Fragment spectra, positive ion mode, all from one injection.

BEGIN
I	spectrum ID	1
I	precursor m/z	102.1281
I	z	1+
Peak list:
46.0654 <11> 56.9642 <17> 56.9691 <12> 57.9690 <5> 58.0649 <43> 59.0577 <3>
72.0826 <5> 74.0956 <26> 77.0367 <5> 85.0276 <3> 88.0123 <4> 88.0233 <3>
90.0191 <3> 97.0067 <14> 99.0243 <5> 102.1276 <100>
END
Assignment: Likely formula C6H15N ([M+H]+, ion C6H16N+). Likely class: Organonitrogen compounds. (p = 0.94). Retention time: 525 s.
Candidates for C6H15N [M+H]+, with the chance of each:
- Triethylamine, CCN(CC)CC, p=0.51
- not listed, p=0.49
Fragment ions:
- m/z 46.0654 C2H8N+ loss of C4H8
- m/z 58.0649 C3H8N+ loss of C3H8
- m/z 74.0956 C4H12N+ loss of C2H4
- m/z 102.1276 precursor

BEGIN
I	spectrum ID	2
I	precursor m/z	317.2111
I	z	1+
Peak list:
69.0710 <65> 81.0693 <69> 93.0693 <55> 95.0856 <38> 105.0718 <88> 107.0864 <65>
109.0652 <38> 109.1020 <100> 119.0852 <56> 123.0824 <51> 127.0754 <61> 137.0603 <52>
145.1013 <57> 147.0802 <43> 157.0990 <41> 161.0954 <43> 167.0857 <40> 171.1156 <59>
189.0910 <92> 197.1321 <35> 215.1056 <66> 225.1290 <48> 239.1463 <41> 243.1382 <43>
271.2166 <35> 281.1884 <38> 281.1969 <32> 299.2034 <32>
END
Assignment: The ion is C20H29O3+. (p = 1.00). Retention time: 528 s.
Fragment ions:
- m/z 81.0693 C6H9+
- m/z 93.0693 C7H9+
- m/z 95.0856 C7H11+
- m/z 107.0864 C8H11+
- m/z 109.0652 C7H9O+
- m/z 109.1020 C8H13+
- m/z 119.0852 C9H11+
- m/z 127.0754 C7H11O2+
- m/z 137.0603 C8H9O2+
- m/z 145.1013 C11H13+
- m/z 147.0802 C10H11O+
- m/z 161.0954 C11H13O+
- m/z 167.0857 C13H11+
- m/z 189.0910 C12H13O2+
- m/z 197.1321 C15H17+
- m/z 215.1056 C14H15O2+
- m/z 243.1382 C16H19O2+ loss of C4H10O
- m/z 281.1884 C20H25O+ loss of 2 H2O

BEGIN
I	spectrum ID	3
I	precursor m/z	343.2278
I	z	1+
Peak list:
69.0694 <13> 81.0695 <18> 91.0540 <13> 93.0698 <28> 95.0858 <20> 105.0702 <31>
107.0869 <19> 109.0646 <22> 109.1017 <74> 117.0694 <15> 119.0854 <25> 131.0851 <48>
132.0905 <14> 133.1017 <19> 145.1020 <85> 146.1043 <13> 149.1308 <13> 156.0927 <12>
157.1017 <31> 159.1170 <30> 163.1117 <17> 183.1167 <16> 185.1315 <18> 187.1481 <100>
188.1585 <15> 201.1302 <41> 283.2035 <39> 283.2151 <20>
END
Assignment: The ion is C22H31O3+. Likely class: Prenol lipids. (p = 1.00). Retention time: 530 s.
Fragment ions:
- m/z 69.0694 C5H9+
- m/z 81.0695 C6H9+
- m/z 91.0540 C7H7+
- m/z 93.0698 C7H9+
- m/z 95.0858 C7H11+
- m/z 105.0702 C8H9+
- m/z 109.0646 C7H9O+
- m/z 109.1017 C8H13+
- m/z 117.0694 C9H9+
- m/z 119.0854 C9H11+
- m/z 131.0851 C10H11+
- m/z 133.1017 C10H13+
- m/z 145.1020 C11H13+
- m/z 156.0927 C12H12+•
- m/z 157.1017 C12H13+
- m/z 159.1170 C12H15+
- m/z 163.1117 C11H15O+
- m/z 183.1167 C14H15+
- m/z 185.1315 C14H17+
- m/z 187.1481 C14H19+

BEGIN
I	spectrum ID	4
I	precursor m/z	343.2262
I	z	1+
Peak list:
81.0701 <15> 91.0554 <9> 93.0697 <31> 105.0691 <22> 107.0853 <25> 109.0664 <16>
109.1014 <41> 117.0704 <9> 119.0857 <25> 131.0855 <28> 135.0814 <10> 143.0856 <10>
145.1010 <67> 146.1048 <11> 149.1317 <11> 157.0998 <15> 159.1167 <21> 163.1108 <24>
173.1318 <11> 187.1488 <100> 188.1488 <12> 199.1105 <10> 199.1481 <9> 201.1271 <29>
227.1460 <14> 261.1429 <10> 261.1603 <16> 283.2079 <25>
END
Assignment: The ion is C22H31O3+. Likely class: Prenol lipids. (p = 1.00). Retention time: 531 s.
Fragment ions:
- m/z 81.0701 C6H9+
- m/z 93.0697 C7H9+
- m/z 105.0691 C8H9+
- m/z 107.0853 C8H11+
- m/z 109.1014 C8H13+
- m/z 117.0704 C9H9+
- m/z 119.0857 C9H11+
- m/z 131.0855 C10H11+
- m/z 135.0814 C9H11O+
- m/z 143.0856 C11H11+
- m/z 145.1010 C11H13+
- m/z 149.1317 C11H17+
- m/z 159.1167 C12H15+
- m/z 163.1108 C11H15O+
- m/z 173.1318 C13H17+
- m/z 187.1488 C14H19+
- m/z 199.1105 C14H15O+
- m/z 199.1481 C15H19+
- m/z 201.1271 C14H17O+

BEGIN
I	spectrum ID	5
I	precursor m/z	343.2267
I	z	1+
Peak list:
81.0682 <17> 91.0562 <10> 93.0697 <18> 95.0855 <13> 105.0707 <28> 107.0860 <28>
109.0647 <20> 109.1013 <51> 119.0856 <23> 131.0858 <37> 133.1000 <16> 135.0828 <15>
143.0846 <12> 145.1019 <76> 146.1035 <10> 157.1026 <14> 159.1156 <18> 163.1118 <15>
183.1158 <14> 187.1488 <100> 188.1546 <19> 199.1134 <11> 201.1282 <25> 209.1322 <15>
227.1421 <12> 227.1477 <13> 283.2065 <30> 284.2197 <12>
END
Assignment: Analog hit: FA 20:5;O | [M+H-H2O]+ | delta +42.0106 | +C2H2O. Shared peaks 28, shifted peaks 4. Ion formula C22H31O3+. The scaffold is a hypothesis. Retention time: 532 s.
Fragment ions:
- m/z 93.0697 C7H9+
- m/z 95.0855 C7H11+
- m/z 105.0707 C8H9+
- m/z 107.0860 C8H11+
- m/z 109.0647 C7H9O+
- m/z 109.1013 C8H13+
- m/z 119.0856 C9H11+
- m/z 131.0858 C10H11+
- m/z 143.0846 C11H11+
- m/z 145.1019 C11H13+
- m/z 163.1118 C11H15O+
- m/z 183.1158 C14H15+
- m/z 187.1488 C14H19+
- m/z 201.1282 C14H17O+
- m/z 209.1322 C16H17+
- m/z 227.1421 C16H19O+
- m/z 283.2065 C20H27O+ loss of C2H4O2

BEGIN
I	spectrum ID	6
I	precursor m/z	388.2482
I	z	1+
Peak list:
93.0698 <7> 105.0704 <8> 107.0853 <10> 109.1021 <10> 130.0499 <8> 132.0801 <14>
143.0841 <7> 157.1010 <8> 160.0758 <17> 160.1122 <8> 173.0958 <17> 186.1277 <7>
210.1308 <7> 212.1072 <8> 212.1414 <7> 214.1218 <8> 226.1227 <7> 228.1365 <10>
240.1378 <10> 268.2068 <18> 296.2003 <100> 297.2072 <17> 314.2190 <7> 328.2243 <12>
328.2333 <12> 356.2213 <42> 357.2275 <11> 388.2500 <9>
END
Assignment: Likely formula C23H33NO4 ([M+H]+, ion C23H34NO4+). (p = 0.94). Retention time: 533 s.
Fragment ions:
- m/z 93.0698 C7H9+
- m/z 105.0704 C8H9+
- m/z 107.0853 C8H11+
- m/z 109.1021 C8H13+
- m/z 130.0499 C5H8NO3+
- m/z 132.0801 C9H10N+
- m/z 157.1010 C12H13+
- m/z 160.0758 C10H10NO+
- m/z 160.1122 C11H14N+
- m/z 173.0958 C12H13O+
- m/z 186.1277 C13H16N+
- m/z 212.1072 C14H14NO+
- m/z 214.1218 C14H16NO+
- m/z 226.1227 C15H16NO+
- m/z 240.1378 C16H18NO+
- m/z 268.2068 C19H26N+
- m/z 296.2003 C20H26NO+ loss of C3H8O3
- m/z 297.2072 C17H29O4+ loss of C6H5N
- m/z 356.2213 C22H30NO3+ loss of CH4O
- m/z 388.2500 precursor

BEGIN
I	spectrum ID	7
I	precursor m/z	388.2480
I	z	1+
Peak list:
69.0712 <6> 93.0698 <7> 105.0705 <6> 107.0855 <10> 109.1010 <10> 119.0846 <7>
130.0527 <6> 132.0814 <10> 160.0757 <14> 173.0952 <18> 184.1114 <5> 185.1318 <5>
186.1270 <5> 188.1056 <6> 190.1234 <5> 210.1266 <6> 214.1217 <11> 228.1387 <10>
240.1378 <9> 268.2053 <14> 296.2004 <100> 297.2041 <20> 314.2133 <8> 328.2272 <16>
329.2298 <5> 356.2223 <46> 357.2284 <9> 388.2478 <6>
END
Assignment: Likely formula C23H33NO4 ([M+H]+, ion C23H34NO4+). (p = 0.96). Retention time: 534 s.
Fragment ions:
- m/z 93.0698 C7H9+
- m/z 105.0705 C8H9+
- m/z 107.0855 C8H11+
- m/z 109.1010 C8H13+
- m/z 119.0846 C9H11+
- m/z 132.0814 C9H10N+
- m/z 160.0757 C10H10NO+
- m/z 173.0952 C12H13O+
- m/z 184.1114 C13H14N+
- m/z 185.1318 C14H17+
- m/z 186.1270 C13H16N+
- m/z 190.1234 C12H16NO+
- m/z 210.1266 C15H16N+
- m/z 214.1217 C14H16NO+
- m/z 228.1387 C15H18NO+
- m/z 240.1378 C16H18NO+
- m/z 268.2053 C19H26N+
- m/z 296.2004 C20H26NO+ loss of C3H8O3
- m/z 328.2272 C21H30NO2+ loss of C2H4O2
- m/z 356.2223 C22H30NO3+ loss of CH4O
- m/z 388.2478 precursor

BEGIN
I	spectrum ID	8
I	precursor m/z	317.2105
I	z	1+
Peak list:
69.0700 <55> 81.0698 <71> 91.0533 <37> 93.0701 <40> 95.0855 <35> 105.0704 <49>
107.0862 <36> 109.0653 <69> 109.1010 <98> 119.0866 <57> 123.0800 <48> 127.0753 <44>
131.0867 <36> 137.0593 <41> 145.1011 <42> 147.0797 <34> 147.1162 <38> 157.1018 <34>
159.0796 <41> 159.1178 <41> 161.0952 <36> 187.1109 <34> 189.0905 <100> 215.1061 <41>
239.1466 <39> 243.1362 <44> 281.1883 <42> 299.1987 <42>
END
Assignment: Likely formula C20H28O3 ([M+H]+, ion C20H29O3+). (p = 0.88). Retention time: 539 s.
Fragment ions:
- m/z 69.0700 C5H9+
- m/z 81.0698 C6H9+
- m/z 91.0533 C7H7+
- m/z 93.0701 C7H9+
- m/z 95.0855 C7H11+
- m/z 105.0704 C8H9+
- m/z 107.0862 C8H11+
- m/z 109.0653 C7H9O+
- m/z 109.1010 C8H13+
- m/z 123.0800 C8H11O+
- m/z 127.0753 C7H11O2+
- m/z 137.0593 C8H9O2+
- m/z 145.1011 C11H13+
- m/z 147.0797 C10H11O+
- m/z 147.1162 C11H15+
- m/z 157.1018 C12H13+
- m/z 159.0796 C11H11O+
- m/z 159.1178 C12H15+
- m/z 161.0952 C11H13O+
- m/z 187.1109 C13H15O+
- m/z 189.0905 C12H13O2+
- m/z 215.1061 C14H15O2+
- m/z 281.1883 C20H25O+ loss of 2 H2O

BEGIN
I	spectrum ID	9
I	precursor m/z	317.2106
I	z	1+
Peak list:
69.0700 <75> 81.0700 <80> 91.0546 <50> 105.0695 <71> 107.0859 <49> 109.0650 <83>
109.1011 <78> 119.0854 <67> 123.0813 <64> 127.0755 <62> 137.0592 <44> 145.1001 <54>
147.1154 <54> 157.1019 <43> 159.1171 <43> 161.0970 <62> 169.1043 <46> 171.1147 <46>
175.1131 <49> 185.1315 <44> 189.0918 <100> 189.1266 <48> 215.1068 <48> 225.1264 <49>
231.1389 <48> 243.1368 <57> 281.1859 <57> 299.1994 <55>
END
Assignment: The ion is C20H29O3+. (p = 1.00). Retention time: 541 s.
Fragment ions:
- m/z 69.0700 C5H9+
- m/z 81.0700 C6H9+
- m/z 91.0546 C7H7+
- m/z 105.0695 C8H9+
- m/z 107.0859 C8H11+
- m/z 109.0650 C7H9O+
- m/z 109.1011 C8H13+
- m/z 119.0854 C9H11+
- m/z 123.0813 C8H11O+
- m/z 127.0755 C7H11O2+
- m/z 137.0592 C8H9O2+
- m/z 157.1019 C12H13+
- m/z 159.1171 C12H15+
- m/z 161.0970 C11H13O+
- m/z 185.1315 C14H17+
- m/z 189.0918 C12H13O2+
- m/z 189.1266 C13H17O+
- m/z 215.1068 C14H15O2+
- m/z 231.1389 C15H19O2+ loss of C5H10O
- m/z 243.1368 C16H19O2+ loss of C4H10O
- m/z 299.1994 C20H27O2+ loss of H2O

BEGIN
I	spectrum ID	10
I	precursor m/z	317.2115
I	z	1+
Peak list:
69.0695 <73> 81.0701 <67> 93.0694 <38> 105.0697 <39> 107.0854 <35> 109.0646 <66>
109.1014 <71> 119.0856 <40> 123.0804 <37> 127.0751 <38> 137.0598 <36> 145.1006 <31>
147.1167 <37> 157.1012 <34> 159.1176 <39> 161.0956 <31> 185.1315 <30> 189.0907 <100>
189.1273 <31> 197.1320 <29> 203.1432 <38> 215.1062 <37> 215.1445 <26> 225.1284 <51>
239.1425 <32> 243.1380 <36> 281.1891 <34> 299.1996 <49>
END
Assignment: The ion is C20H29O3+. (p = 1.00). Retention time: 551 s.
Candidates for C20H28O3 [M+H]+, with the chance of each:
- hydroxyretinoate, CC(C=CC1=C(C)C(O)CCC1(C)C)=CC=CC(C)=CC(=O)O, p=0.12
- not listed, p=0.88
Fragment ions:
- m/z 69.0695 C5H9+
- m/z 81.0701 C6H9+
- m/z 93.0694 C7H9+
- m/z 105.0697 C8H9+
- m/z 107.0854 C8H11+
- m/z 109.0646 C7H9O+
- m/z 109.1014 C8H13+
- m/z 119.0856 C9H11+
- m/z 123.0804 C8H11O+
- m/z 127.0751 C7H11O2+
- m/z 137.0598 C8H9O2+
- m/z 145.1006 C11H13+
- m/z 147.1167 C11H15+
- m/z 157.1012 C12H13+
- m/z 159.1176 C12H15+
- m/z 161.0956 C11H13O+
- m/z 185.1315 C14H17+
- m/z 189.0907 C12H13O2+
- m/z 189.1273 C13H17O+
- m/z 197.1320 C15H17+
- m/z 203.1432 C14H19O+
- m/z 215.1062 C14H15O2+
- m/z 239.1425 C17H19O+ loss of C3H10O2
- m/z 243.1380 C16H19O2+ loss of C4H10O
- m/z 281.1891 C20H25O+ loss of 2 H2O
- m/z 299.1996 C20H27O2+ loss of H2O

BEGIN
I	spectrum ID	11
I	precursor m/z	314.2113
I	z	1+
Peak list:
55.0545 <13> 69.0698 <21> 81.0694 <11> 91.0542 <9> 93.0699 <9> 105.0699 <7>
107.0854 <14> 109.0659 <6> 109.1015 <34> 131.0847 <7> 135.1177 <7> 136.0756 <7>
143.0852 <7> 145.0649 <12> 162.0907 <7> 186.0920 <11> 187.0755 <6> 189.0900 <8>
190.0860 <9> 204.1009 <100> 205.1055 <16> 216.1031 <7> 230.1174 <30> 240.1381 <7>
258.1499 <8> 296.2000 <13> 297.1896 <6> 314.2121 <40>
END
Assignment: Likely formula C20H27NO2 ([M+H]+, ion C20H28NO2+). (p = 0.85). Retention time: 552 s.
Fragment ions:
- m/z 55.0545 C4H7+
- m/z 69.0698 C5H9+
- m/z 81.0694 C6H9+
- m/z 91.0542 C7H7+
- m/z 93.0699 C7H9+
- m/z 105.0699 C8H9+
- m/z 107.0854 C8H11+
- m/z 109.1015 C8H13+
- m/z 131.0847 C10H11+
- m/z 135.1177 C10H15+
- m/z 136.0756 C8H10NO+
- m/z 143.0852 C11H11+
- m/z 145.0649 C10H9O+
- m/z 162.0907 C10H12NO+
- m/z 186.0920 C12H12NO+
- m/z 187.0755 C12H11O2+
- m/z 189.0900 C12H13O2+
- m/z 190.0860 C11H12NO2+
- m/z 204.1009 C12H14NO2+
- m/z 216.1031 C13H14NO2+ loss of C7H14
- m/z 230.1174 C14H16NO2+ loss of C6H12
- m/z 240.1381 C16H18NO+ loss of C4H10O
- m/z 258.1499 C16H20NO2+ loss of C4H8
- m/z 296.2000 C20H26NO+ loss of H2O
- m/z 314.2121 precursor

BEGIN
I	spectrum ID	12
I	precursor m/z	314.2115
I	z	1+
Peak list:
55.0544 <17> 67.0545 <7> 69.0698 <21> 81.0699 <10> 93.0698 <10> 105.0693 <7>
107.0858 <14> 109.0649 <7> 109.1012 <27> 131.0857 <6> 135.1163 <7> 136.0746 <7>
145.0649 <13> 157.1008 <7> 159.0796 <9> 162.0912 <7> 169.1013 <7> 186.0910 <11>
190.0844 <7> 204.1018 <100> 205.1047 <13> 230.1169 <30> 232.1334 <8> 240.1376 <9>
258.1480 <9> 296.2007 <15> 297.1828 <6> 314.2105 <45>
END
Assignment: Likely formula C20H27NO2 ([M+H]+, ion C20H28NO2+). (p = 0.85). Retention time: 553 s.
Fragment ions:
- m/z 55.0544 C4H7+
- m/z 67.0545 C5H7+
- m/z 69.0698 C5H9+
- m/z 81.0699 C6H9+
- m/z 93.0698 C7H9+
- m/z 105.0693 C8H9+
- m/z 107.0858 C8H11+
- m/z 109.0649 C7H9O+
- m/z 109.1012 C8H13+
- m/z 131.0857 C10H11+
- m/z 135.1163 C10H15+
- m/z 145.0649 C10H9O+
- m/z 157.1008 C12H13+
- m/z 159.0796 C11H11O+
- m/z 162.0912 C10H12NO+
- m/z 169.1013 C13H13+
- m/z 186.0910 C12H12NO+
- m/z 204.1018 C12H14NO2+
- m/z 230.1169 C14H16NO2+ loss of C6H12
- m/z 232.1334 C14H18NO2+ loss of C6H10
- m/z 240.1376 C16H18NO+ loss of C4H10O
- m/z 258.1480 C16H20NO2+ loss of C4H8
- m/z 296.2007 C20H26NO+ loss of H2O
- m/z 314.2105 precursor

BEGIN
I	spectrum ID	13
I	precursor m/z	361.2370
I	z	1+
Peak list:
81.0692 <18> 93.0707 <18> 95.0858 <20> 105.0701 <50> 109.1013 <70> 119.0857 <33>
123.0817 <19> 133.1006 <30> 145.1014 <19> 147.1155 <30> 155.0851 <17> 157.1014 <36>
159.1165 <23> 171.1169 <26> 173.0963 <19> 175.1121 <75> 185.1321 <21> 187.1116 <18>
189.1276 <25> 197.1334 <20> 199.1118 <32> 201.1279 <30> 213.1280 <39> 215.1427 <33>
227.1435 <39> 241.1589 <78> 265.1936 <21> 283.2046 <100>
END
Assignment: Likely formula C22H32O4 ([M+H]+, ion C22H33O4+). (p = 0.83). Retention time: 555 s.
Fragment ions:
- m/z 81.0692 C6H9+
- m/z 93.0707 C7H9+
- m/z 95.0858 C7H11+
- m/z 105.0701 C8H9+
- m/z 109.1013 C8H13+
- m/z 119.0857 C9H11+
- m/z 133.1006 C10H13+
- m/z 145.1014 C11H13+
- m/z 155.0851 C12H11+
- m/z 157.1014 C12H13+
- m/z 159.1165 C12H15+
- m/z 171.1169 C13H15+
- m/z 173.0963 C12H13O+
- m/z 175.1121 C12H15O+
- m/z 185.1321 C14H17+
- m/z 187.1116 C13H15O+
- m/z 189.1276 C13H17O+
- m/z 197.1334 C15H17+
- m/z 199.1118 C14H15O+
- m/z 201.1279 C14H17O+
- m/z 213.1280 C15H17O+
- m/z 215.1427 C15H19O+
- m/z 227.1435 C16H19O+
- m/z 241.1589 C17H21O+
- m/z 265.1936 C20H25+ loss of C2H8O4
- m/z 283.2046 C20H27O+ loss of C2H6O3

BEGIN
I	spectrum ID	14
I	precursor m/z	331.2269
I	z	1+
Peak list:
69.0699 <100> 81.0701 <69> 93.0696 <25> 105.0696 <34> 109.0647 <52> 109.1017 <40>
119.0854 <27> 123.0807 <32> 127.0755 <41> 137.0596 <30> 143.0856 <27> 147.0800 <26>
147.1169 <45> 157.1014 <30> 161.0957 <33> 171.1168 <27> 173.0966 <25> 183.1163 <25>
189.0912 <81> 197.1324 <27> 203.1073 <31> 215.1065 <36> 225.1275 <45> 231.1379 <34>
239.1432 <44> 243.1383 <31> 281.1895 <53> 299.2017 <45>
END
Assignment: The ion is C21H31O3+. (p = 1.00). Retention time: 555 s.
Fragment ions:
- m/z 69.0699 C5H9+
- m/z 81.0701 C6H9+
- m/z 93.0696 C7H9+
- m/z 105.0696 C8H9+
- m/z 109.0647 C7H9O+
- m/z 109.1017 C8H13+
- m/z 119.0854 C9H11+
- m/z 123.0807 C8H11O+
- m/z 127.0755 C7H11O2+
- m/z 137.0596 C8H9O2+
- m/z 143.0856 C11H11+
- m/z 147.0800 C10H11O+
- m/z 147.1169 C11H15+
- m/z 157.1014 C12H13+
- m/z 161.0957 C11H13O+
- m/z 171.1168 C13H15+
- m/z 173.0966 C12H13O+
- m/z 183.1163 C14H15+
- m/z 189.0912 C12H13O2+
- m/z 197.1324 C15H17+
- m/z 203.1073 C13H15O2+
- m/z 215.1065 C14H15O2+
- m/z 231.1379 C15H19O2+
- m/z 243.1383 C16H19O2+ loss of C5H12O
- m/z 281.1895 C20H25O+ loss of CH6O2
- m/z 299.2017 C20H27O2+ loss of CH4O

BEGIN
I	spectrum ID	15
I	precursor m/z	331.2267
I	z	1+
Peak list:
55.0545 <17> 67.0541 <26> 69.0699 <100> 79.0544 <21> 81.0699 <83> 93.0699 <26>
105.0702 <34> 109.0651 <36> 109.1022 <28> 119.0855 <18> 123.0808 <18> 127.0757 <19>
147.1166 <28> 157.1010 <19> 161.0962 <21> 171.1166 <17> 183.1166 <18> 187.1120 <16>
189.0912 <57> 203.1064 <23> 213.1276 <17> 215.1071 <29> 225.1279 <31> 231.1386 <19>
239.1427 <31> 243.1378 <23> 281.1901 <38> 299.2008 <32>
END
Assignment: The ion is C21H31O3+. (p = 1.00). Retention time: 556 s.
Fragment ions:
- m/z 55.0545 C4H7+
- m/z 67.0541 C5H7+
- m/z 69.0699 C5H9+
- m/z 79.0544 C6H7+
- m/z 81.0699 C6H9+
- m/z 93.0699 C7H9+
- m/z 105.0702 C8H9+
- m/z 109.0651 C7H9O+
- m/z 119.0855 C9H11+
- m/z 123.0808 C8H11O+
- m/z 127.0757 C7H11O2+
- m/z 147.1166 C11H15+
- m/z 157.1010 C12H13+
- m/z 161.0962 C11H13O+
- m/z 171.1166 C13H15+
- m/z 183.1166 C14H15+
- m/z 187.1120 C13H15O+
- m/z 189.0912 C12H13O2+
- m/z 203.1064 C13H15O2+
- m/z 213.1276 C15H17O+
- m/z 215.1071 C14H15O2+
- m/z 231.1386 C15H19O2+
- m/z 243.1378 C16H19O2+ loss of C5H12O
- m/z 281.1901 C20H25O+ loss of CH6O2
- m/z 299.2008 C20H27O2+ loss of CH4O

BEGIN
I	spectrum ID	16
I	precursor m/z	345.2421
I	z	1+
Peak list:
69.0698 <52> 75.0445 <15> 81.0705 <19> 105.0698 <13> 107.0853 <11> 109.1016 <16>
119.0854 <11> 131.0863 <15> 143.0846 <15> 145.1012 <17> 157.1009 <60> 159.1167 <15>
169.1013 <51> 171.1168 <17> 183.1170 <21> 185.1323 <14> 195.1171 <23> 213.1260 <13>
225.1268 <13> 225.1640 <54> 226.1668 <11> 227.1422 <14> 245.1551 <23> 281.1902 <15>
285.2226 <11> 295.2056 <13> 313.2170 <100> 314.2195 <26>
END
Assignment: The ion is C22H33O3+. (p = 0.99). Retention time: 557 s.
Fragment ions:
- m/z 69.0698 C5H9+
- m/z 75.0445 C3H7O2+
- m/z 81.0705 C6H9+
- m/z 105.0698 C8H9+
- m/z 107.0853 C8H11+
- m/z 109.1016 C8H13+
- m/z 119.0854 C9H11+
- m/z 131.0863 C10H11+
- m/z 143.0846 C11H11+
- m/z 145.1012 C11H13+
- m/z 157.1009 C12H13+
- m/z 159.1167 C12H15+
- m/z 169.1013 C13H13+
- m/z 171.1168 C13H15+
- m/z 183.1170 C14H15+
- m/z 185.1323 C14H17+
- m/z 225.1640 C17H21+
- m/z 227.1422 C16H19O+
- m/z 281.1902 C20H25O+ loss of C2H8O2
- m/z 285.2226 C20H29O+ loss of C2H4O2
- m/z 295.2056 C21H27O+ loss of CH6O2
- m/z 313.2170 C21H29O2+ loss of CH4O

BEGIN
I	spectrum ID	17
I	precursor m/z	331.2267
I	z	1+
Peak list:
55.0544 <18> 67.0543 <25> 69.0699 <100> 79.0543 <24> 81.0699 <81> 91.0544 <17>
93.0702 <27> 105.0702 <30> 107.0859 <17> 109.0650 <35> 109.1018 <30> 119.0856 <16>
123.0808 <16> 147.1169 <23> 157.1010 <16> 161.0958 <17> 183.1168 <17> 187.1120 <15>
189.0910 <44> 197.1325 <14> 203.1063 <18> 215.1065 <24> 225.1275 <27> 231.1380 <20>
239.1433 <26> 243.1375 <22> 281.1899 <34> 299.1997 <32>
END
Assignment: The ion is C21H31O3+. (p = 1.00). Retention time: 557 s.
Fragment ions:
- m/z 55.0544 C4H7+
- m/z 67.0543 C5H7+
- m/z 69.0699 C5H9+
- m/z 79.0543 C6H7+
- m/z 81.0699 C6H9+
- m/z 91.0544 C7H7+
- m/z 93.0702 C7H9+
- m/z 105.0702 C8H9+
- m/z 107.0859 C8H11+
- m/z 109.0650 C7H9O+
- m/z 109.1018 C8H13+
- m/z 119.0856 C9H11+
- m/z 123.0808 C8H11O+
- m/z 147.1169 C11H15+
- m/z 157.1010 C12H13+
- m/z 161.0958 C11H13O+
- m/z 183.1168 C14H15+
- m/z 187.1120 C13H15O+
- m/z 189.0910 C12H13O2+
- m/z 197.1325 C15H17+
- m/z 203.1063 C13H15O2+
- m/z 215.1065 C14H15O2+
- m/z 231.1380 C15H19O2+
- m/z 243.1375 C16H19O2+ loss of C5H12O
- m/z 281.1899 C20H25O+ loss of CH6O2
- m/z 299.1997 C20H27O2+ loss of CH4O

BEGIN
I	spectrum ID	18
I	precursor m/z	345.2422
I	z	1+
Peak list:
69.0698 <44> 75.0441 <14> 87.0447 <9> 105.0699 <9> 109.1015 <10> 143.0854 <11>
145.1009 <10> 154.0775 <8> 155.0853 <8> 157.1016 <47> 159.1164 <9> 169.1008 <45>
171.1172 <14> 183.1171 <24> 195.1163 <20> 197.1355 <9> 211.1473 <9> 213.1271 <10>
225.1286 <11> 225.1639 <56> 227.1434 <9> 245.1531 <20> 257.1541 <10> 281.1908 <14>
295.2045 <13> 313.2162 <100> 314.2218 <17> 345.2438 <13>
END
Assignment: The ion is C22H33O3+. (p = 0.99). Retention time: 558 s.
Fragment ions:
- m/z 69.0698 C5H9+
- m/z 75.0441 C3H7O2+
- m/z 87.0447 C4H7O2+
- m/z 105.0699 C8H9+
- m/z 109.1015 C8H13+
- m/z 143.0854 C11H11+
- m/z 145.1009 C11H13+
- m/z 155.0853 C12H11+
- m/z 157.1016 C12H13+
- m/z 159.1164 C12H15+
- m/z 169.1008 C13H13+
- m/z 171.1172 C13H15+
- m/z 183.1171 C14H15+
- m/z 211.1473 C16H19+
- m/z 213.1271 C15H17O+
- m/z 225.1639 C17H21+
- m/z 227.1434 C16H19O+
- m/z 245.1531 C16H21O2+
- m/z 257.1541 C17H21O2+ loss of C5H12O
- m/z 281.1908 C20H25O+ loss of C2H8O2
- m/z 295.2045 C21H27O+ loss of CH6O2
- m/z 313.2162 C21H29O2+ loss of CH4O
- m/z 345.2438 precursor

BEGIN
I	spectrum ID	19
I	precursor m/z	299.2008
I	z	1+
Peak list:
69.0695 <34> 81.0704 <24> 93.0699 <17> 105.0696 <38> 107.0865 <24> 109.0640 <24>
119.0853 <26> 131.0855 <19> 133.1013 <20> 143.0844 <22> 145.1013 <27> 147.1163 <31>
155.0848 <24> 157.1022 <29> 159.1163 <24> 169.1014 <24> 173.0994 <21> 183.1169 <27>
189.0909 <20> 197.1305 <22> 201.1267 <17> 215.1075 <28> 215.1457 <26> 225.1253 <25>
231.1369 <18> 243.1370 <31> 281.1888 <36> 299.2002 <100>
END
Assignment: The ion is C20H27O2+. (p = 1.00) Possibly an in-source product of scan 14. Retention time: 558 s.
Fragment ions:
- m/z 69.0695 C5H9+
- m/z 81.0704 C6H9+
- m/z 93.0699 C7H9+
- m/z 105.0696 C8H9+
- m/z 107.0865 C8H11+
- m/z 109.0640 C7H9O+
- m/z 119.0853 C9H11+
- m/z 131.0855 C10H11+
- m/z 133.1013 C10H13+
- m/z 145.1013 C11H13+
- m/z 147.1163 C11H15+
- m/z 155.0848 C12H11+
- m/z 159.1163 C12H15+
- m/z 169.1014 C13H13+
- m/z 183.1169 C14H15+
- m/z 189.0909 C12H13O2+
- m/z 201.1267 C14H17O+ loss of C6H10O
- m/z 215.1075 C14H15O2+ loss of C6H12
- m/z 231.1369 C15H19O2+ loss of C5H8
- m/z 243.1370 C16H19O2+ loss of C4H8
- m/z 281.1888 C20H25O+ loss of H2O
- m/z 299.2002 precursor

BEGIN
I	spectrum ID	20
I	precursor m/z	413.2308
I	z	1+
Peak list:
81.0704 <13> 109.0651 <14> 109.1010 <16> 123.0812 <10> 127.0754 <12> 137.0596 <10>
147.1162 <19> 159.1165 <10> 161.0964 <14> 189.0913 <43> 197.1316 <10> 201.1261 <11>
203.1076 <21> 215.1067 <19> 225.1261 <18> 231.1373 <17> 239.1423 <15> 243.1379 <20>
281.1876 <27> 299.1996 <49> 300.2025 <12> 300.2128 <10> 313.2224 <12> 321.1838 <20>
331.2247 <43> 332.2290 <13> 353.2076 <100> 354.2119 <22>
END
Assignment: Likely formula C23H34O5 ([M+Na]+, ion C23H34NaO5+). (p = 0.99). Retention time: 559 s.
Fragment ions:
- m/z 81.0704 C6H9+
- m/z 109.0651 C7H9O+
- m/z 109.1010 C8H13+
- m/z 123.0812 C8H11O+
- m/z 127.0754 C7H11O2+
- m/z 137.0596 C8H9O2+
- m/z 147.1162 C11H15+
- m/z 159.1165 C12H15+
- m/z 161.0964 C11H13O+
- m/z 189.0913 C12H13O2+
- m/z 197.1316 C15H17+
- m/z 201.1261 C12H18NaO+
- m/z 203.1076 C13H15O2+
- m/z 215.1067 C14H15O2+
- m/z 231.1373 C15H19O2+
- m/z 239.1423 C17H19O+
- m/z 243.1379 C16H19O2+
- m/z 281.1876 C18H26NaO+
- m/z 331.2247 C19H32NaO3+ loss of C4H2O2
- m/z 353.2076 C21H30NaO3+ loss of C2H4O2

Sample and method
Organism: Dictyotales
Instrument: UHPLC-ESI-MS qTof
Preparation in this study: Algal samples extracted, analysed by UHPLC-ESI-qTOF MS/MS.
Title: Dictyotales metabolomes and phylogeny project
